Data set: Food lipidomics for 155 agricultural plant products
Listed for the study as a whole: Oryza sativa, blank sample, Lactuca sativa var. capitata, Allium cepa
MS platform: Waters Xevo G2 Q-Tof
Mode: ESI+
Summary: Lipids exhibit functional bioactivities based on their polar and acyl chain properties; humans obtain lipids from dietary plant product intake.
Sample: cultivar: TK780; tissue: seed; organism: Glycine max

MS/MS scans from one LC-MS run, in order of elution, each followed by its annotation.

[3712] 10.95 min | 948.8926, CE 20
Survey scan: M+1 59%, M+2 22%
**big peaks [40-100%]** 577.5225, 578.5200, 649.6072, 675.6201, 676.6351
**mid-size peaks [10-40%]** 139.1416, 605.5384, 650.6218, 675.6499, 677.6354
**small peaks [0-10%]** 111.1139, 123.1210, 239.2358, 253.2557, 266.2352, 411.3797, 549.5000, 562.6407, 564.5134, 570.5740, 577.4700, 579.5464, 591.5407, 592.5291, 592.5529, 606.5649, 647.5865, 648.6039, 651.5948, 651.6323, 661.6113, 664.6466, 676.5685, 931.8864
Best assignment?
Ion formula C60H118NO6+; adduct and structure open. Likely class: Glycerolipids. Confidence 1.00.
Assigned peaks: 239.2358 = C16H31O+; 577.5225 = C37H69O4+; 605.5384 = C38H71NO4+•; 651.5948 = C41H79O5+; 651.6323 = C42H83O4+; 675.6201 = C43H81NO4+•

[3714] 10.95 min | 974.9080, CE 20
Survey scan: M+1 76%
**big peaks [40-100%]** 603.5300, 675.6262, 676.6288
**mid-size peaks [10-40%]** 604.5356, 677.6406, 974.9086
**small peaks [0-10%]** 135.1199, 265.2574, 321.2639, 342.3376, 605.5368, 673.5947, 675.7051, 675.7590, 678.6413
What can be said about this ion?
Lipid: TG 59:2 (C62H116O6, [M+NH4]+).
Assigned peaks: 675.6262 = C44H83O4+; 677.6406 = C44H85O4+; 974.9086 = C62H120NO6+ (precursor)

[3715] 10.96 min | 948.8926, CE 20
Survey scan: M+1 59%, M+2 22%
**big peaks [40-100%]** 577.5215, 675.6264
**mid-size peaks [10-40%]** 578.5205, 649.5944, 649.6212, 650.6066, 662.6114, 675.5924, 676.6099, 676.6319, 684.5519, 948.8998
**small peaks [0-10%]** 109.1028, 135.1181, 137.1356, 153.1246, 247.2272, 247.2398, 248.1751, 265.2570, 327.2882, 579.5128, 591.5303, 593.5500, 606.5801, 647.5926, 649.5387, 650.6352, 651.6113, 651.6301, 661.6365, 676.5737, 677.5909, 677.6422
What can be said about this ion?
Lipid: TG 57:1 (C60H114O6, [M+NH4]+). Sum composition; the individual chains are not resolved.
Assigned peaks: 577.5215 = C37H69O4+; 650.6066 = C41H80NO4+; 651.6301 = C42H83O4+; 662.6114 = C42H80NO4+; 675.6264 = C44H83O4+; 677.6422 = C44H85O4+; 948.8998 = C60H118NO6+ (precursor)

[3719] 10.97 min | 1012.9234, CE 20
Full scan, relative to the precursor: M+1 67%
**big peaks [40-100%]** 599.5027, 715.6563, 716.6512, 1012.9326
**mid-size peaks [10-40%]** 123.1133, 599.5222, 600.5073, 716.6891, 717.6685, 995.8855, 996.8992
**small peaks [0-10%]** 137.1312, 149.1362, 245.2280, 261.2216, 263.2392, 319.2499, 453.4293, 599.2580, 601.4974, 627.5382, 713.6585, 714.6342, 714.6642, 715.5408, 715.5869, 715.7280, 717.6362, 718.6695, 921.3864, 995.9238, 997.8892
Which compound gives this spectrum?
Ion formula C65H122NO6+; adduct and structure open. Likely class: Glycerolipids. Confidence 1.00.
Assigned peaks: 599.5027 = C39H67O4+; 599.5222 = C36H71O6+; 715.6563 = C47H87O4+; 716.6512 = C46H86NO4+; 716.6891 = C47H90NO3+; 717.6362 = C46H85O5+; 996.8992 = C64H118NO6+ (CH4 lost); 1012.9326 = C65H122NO6+ (precursor)

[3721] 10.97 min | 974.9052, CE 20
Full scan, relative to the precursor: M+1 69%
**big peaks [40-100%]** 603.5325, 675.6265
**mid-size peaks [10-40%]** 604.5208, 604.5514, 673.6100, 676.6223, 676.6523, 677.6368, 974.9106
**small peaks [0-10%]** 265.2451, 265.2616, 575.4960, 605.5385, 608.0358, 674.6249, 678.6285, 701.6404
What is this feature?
Ion formula C62H120NO6+; adduct and structure open. Likely class: Glycerolipids. Confidence 1.00.
Assigned peaks: 603.5325 = C39H71O4+; 604.5514 = C35H74NO6+; 673.6100 = C44H81O4+; 675.6265 = C44H83O4+; 676.6223 = C43H82NO4+; 974.9106 = C62H120NO6+ (precursor)
